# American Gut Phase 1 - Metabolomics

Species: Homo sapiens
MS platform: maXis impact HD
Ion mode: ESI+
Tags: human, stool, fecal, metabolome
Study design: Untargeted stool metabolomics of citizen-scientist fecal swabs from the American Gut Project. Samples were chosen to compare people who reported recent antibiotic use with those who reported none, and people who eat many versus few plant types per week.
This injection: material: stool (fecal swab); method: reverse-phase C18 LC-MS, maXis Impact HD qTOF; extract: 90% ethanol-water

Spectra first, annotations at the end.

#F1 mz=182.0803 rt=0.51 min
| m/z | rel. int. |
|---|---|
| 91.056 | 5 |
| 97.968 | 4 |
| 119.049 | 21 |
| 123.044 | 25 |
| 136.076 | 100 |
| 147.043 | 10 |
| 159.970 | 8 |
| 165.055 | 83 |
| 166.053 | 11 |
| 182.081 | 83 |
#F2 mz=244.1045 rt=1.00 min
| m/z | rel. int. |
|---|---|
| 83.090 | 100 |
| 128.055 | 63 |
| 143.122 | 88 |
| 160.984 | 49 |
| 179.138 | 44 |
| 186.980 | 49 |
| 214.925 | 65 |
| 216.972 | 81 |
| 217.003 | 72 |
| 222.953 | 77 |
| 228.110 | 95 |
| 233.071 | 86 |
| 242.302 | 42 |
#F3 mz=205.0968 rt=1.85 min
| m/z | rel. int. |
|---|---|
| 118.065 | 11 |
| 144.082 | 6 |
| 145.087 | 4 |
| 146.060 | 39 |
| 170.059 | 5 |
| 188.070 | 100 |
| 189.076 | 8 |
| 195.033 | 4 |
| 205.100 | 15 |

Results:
F1 (182.0803): C9H11NO3, seen as [M+H]+. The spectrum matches Tyrosine, NC(Cc1ccc(O)cc1)C(=O)O (MSI level 2). Regioisomers cannot be ruled out by MS2.
Peak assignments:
- 119.049 C8H7O+ (CH5NO2 lost)
- 123.044 C7H7O2+ (C2H5NO lost)
- 136.076 C8H10NO+ (CH2O2 lost)
- 165.055 C9H9O3+ (NH3 lost)
- 182.081 C9H12NO3+ precursor
F2 (244.1045): Unassigned.
F3 (205.0968): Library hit: Tryptophan; C11H12N2O2; [M+H]+; NC(Cc1c[nH]c2ccccc12)C(=O)O. The spectrum does not separate it from O=C(O)CNCc1c[nH]c2ccccc12. Compound class: Organoheterocyclic compounds > Indoles and derivatives.
Peak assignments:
- 118.065 C8H8N+ (C3H5NO2 lost)
- 144.082 C10H10N+ (CH3NO2 lost)
- 146.060 C9H8NO+ (C2H5NO lost)
- 188.070 C11H10NO2+ (NH3 lost)
- 205.100 C11H13N2O2+ precursor
